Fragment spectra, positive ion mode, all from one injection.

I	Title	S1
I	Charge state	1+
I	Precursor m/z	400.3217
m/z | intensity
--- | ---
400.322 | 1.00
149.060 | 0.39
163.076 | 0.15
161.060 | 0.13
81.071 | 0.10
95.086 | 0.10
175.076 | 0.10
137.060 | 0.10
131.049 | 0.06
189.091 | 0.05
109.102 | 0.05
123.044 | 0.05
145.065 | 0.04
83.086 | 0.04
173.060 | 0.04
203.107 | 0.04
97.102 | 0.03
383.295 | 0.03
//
Assigned ions: 163.076 C10H11O2+, 161.060 C10H9O2+, 149.060 C9H9O2+, 81.071 C6H9+. Best formula C26H41NO2 as [M+H]+; not identified further. RT 9.1 min.

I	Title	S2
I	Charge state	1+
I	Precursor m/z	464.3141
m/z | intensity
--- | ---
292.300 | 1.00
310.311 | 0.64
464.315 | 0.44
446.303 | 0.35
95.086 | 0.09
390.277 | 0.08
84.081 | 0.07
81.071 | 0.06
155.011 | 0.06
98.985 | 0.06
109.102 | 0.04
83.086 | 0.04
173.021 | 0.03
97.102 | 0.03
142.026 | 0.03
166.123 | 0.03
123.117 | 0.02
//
C23H47NO6P+; most likely C23H46NO6P as [M+H]+. No structure assigned. Confidence 0.96. RT 9.4 min.
Candidates for C23H46NO6P [M+H]+, with the chance of each: CCCCCC=CCC=CCCCCCCCCNCCOP(=O)(O)OCC(O)CO (in silico), p=13%; none of these, p=87%

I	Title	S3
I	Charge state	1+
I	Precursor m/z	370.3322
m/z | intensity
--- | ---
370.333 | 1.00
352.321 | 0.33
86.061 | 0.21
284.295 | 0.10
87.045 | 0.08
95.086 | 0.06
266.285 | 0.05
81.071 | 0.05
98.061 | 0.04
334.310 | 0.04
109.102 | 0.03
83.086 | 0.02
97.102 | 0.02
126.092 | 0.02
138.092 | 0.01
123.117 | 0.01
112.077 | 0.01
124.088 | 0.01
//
Ion formula C22H44NO3+; adduct and structure open. Confidence 1.00. RT 9.3 min.

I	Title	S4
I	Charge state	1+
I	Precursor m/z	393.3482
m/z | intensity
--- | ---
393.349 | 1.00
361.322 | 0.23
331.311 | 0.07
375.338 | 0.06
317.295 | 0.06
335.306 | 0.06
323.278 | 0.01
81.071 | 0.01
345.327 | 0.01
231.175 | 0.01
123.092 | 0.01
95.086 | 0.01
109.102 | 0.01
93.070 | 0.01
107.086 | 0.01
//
Ion formula C24H45N2O2+; adduct and structure open. Confidence 0.95. RT 9.3 min.

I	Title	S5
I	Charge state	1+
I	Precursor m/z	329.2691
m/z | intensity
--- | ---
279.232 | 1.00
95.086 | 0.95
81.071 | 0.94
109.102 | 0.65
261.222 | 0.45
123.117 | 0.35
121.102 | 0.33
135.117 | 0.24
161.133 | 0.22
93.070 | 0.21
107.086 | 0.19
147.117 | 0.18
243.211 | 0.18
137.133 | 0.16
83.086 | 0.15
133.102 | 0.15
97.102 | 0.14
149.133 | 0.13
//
Fragment formulas: 279.232 C18H31O2+, 261.222 C18H29O+, 123.117 C9H15+, 109.102 C8H13+, 95.086 C7H11+, 81.071 C6H9+. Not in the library, but it fragments like 8-hydroxy-8-(3-octyloxiran-2-yl)octanoic acid (CCCCCCCCC1OC1C(O)CCCCCCC(=O)O) offset by +14.0157 = +CH2. (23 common, 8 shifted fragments) Formula C19H36O4, [M+H]+. Reads as one more CH2 (methylated form or homolog). The scaffold is a hypothesis. RT 9.2 min.

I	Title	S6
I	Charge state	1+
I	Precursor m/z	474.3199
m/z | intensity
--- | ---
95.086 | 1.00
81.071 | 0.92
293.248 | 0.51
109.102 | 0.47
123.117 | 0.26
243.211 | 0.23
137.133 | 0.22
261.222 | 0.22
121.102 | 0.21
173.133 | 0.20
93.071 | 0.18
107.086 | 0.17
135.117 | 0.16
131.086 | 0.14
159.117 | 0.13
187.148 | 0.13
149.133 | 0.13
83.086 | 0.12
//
Ion formula C28H44NO5+; adduct and structure open. Confidence 0.98. RT 9.3 min.

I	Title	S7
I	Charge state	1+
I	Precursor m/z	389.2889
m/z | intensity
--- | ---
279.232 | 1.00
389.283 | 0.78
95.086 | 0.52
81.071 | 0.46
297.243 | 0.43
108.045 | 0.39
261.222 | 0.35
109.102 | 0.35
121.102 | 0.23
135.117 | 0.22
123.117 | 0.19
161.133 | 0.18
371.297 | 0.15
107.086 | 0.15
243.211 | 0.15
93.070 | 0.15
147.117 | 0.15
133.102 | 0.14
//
No confident match or formula. RT 9.0 min.

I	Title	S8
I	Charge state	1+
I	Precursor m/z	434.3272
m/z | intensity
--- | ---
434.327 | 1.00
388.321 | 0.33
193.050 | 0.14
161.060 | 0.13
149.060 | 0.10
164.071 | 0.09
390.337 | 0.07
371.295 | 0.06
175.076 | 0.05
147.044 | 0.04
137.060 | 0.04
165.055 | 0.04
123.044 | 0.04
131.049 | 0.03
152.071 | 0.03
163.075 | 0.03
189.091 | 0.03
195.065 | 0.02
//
Ion formula C26H44NO4+; adduct and structure open. Confidence 0.98. RT 9.4 min.

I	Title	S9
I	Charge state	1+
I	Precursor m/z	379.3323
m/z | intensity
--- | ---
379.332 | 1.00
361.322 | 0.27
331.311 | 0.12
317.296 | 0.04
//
Ion formula C23H43N2O2+; adduct and structure open. Confidence 1.00. RT 9.1 min.

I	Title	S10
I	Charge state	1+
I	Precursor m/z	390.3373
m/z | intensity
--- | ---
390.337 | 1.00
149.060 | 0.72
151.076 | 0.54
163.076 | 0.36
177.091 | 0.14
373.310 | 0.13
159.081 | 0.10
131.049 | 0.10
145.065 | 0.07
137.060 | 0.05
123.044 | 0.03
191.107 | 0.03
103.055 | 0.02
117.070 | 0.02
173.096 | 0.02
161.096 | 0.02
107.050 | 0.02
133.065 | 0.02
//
Peaks explained: 177.091 C11H13O2+, 163.076 C10H11O2+, 151.076 C9H11O2+, 149.060 C9H9O2+. Ion formula C25H44NO2+; adduct and structure open. Class: Carboxylic acids and derivatives. Confidence 1.00. RT 9.5 min.

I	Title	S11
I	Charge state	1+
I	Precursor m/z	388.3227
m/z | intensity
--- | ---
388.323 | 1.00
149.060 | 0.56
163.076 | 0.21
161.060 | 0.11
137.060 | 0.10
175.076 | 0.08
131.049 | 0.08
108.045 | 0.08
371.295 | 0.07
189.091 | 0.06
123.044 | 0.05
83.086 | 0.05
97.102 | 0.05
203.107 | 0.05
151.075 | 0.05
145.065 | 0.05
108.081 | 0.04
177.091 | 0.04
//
Ion formula C25H42NO2+; adduct and structure open. Confidence 0.99. RT 9.1 min.

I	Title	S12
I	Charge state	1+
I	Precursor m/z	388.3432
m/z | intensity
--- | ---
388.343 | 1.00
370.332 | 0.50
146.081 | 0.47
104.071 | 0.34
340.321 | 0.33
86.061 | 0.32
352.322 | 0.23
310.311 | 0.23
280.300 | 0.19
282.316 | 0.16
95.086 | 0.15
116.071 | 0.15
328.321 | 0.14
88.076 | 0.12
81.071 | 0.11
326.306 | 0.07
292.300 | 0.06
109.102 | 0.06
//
Tentative composition C22H46NO4+. This ion alone may not settle the call. Confidence 0.77. RT 9.4 min.

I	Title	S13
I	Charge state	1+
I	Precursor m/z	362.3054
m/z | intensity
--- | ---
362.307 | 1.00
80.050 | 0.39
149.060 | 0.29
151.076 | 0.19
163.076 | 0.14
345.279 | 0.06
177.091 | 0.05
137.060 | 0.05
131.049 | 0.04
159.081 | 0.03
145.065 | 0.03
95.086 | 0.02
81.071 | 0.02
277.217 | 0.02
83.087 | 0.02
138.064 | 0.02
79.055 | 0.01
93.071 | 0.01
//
Ion formula C23H40NO2+; adduct and structure open. Confidence 0.99. RT 9.0 min.

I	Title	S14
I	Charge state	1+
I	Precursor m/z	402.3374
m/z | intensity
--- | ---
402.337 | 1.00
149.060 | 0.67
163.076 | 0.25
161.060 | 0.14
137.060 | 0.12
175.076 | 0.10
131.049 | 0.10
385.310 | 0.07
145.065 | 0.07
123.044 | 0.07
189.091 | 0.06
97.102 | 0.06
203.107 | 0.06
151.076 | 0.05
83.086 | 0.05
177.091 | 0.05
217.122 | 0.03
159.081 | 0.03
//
Assigned ions: 175.076 C11H11O2+, 163.076 C10H11O2+, 161.060 C10H9O2+, 149.060 C9H9O2+, 137.060 C8H9O2+, 131.049 C9H7O+. Ion formula C26H44NO2+; adduct and structure open. Confidence 0.99. RT 9.4 min.

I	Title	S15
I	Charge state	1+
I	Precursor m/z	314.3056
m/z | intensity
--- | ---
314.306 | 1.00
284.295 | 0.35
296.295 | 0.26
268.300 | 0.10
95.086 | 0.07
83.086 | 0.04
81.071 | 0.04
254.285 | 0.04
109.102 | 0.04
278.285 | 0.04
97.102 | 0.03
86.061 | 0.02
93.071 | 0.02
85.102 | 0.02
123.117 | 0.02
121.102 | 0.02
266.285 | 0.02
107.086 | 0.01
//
Ion formula C19H40NO2+; adduct and structure open. Confidence 1.00. RT 9.4 min.

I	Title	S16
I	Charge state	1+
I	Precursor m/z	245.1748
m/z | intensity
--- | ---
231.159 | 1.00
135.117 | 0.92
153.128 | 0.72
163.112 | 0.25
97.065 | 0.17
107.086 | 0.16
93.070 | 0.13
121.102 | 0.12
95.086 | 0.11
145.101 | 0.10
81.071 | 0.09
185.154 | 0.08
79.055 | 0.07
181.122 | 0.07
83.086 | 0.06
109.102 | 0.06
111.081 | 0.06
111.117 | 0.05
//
Fragment formulas: 231.159 C12H23O4+, 135.117 C10H15+. C13H25O4+; most likely C13H24O4 as [M+H]+. No structure assigned. Confidence 1.00. RT 9.1 min.
Candidates for C13H24O4 [M+H]+, with the chance of each: Dimethyl undecanedioate, COC(=O)CCCCCCCCCC(=O)OC, p=14%; 12-methoxy-12-oxododecanoic acid, COC(=O)CCCCCCCCCCC(=O)O, p=4%; none of these, p=82%

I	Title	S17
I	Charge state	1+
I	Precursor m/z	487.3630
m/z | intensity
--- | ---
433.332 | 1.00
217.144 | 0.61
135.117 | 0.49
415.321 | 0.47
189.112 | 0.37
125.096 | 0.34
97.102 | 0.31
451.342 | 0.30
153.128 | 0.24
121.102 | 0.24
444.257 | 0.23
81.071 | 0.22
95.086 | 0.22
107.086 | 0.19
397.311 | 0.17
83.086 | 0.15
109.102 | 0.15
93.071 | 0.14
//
Fragment formulas: 433.332 C27H45O4+, 217.144 C11H21O4+, 135.117 C10H15+. C27H51O7+; most likely C27H50O7 as [M+H]+. No structure assigned. Confidence 0.96. RT 9.4 min.

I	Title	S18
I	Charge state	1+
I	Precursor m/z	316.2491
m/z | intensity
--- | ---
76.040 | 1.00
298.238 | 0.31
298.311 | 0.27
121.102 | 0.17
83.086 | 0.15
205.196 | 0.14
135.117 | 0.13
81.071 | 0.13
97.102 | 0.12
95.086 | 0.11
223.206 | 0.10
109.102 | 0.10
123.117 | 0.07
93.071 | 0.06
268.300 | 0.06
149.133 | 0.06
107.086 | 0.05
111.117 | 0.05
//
Fragment formulas: 298.238 C17H32NO3+, 205.196 C15H25+, 135.117 C10H15+, 121.102 C9H13+, 83.086 C6H11+, 76.040 C2H6NO2+. Level 3: related to the [M+H]+ ion of 3-hydroxytetradecanoyl glycine, CCCCCCCCCCCC(O)CC(=O)NCC(=O)O, with +CH2 (+14.0157 Da). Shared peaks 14, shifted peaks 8. Likely C17H33NO4, observed as [M+H]+. Reads as one more CH2 (methylated form or homolog). The scaffold is a hypothesis. RT 9.1 min.

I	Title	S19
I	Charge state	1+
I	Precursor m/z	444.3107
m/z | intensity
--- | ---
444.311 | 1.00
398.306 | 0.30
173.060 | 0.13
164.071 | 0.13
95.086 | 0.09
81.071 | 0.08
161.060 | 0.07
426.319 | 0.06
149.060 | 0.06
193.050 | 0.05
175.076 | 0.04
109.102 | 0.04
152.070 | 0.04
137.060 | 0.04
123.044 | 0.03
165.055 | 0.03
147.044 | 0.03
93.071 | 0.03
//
Ion formula C27H42NO4+; adduct and structure open. Confidence 0.97. RT 9.0 min.

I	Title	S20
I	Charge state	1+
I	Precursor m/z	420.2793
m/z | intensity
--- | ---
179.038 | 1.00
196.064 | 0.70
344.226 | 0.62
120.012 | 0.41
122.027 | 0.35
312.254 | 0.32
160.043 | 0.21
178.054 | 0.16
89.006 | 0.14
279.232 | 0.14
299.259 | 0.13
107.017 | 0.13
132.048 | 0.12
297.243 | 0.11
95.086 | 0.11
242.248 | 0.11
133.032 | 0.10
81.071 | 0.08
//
C21H42NO5S+; most likely C21H41NO5S as [M+H]+. No structure assigned. Class: Carboxylic acids and derivatives. Confidence 0.93. RT 9.4 min.
Candidates for C21H41NO5S [M+H]+, with the chance of each: CCCCCCCCCCCCCCC(=O)NC(CSCC(O)CO)C(=O)O (in silico), p=23%; none of these, p=77%

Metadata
Organism: Mus musculus
Mass spectrometer: Q Exactive
Preparation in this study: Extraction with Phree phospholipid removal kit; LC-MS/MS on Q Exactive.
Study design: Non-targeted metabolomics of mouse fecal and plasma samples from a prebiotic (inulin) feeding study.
This injection: treatment: inulin prebiotic; material: feces; extract: Phree phospholipid removal kit
Project: Plasma and Fecal Samples
Repository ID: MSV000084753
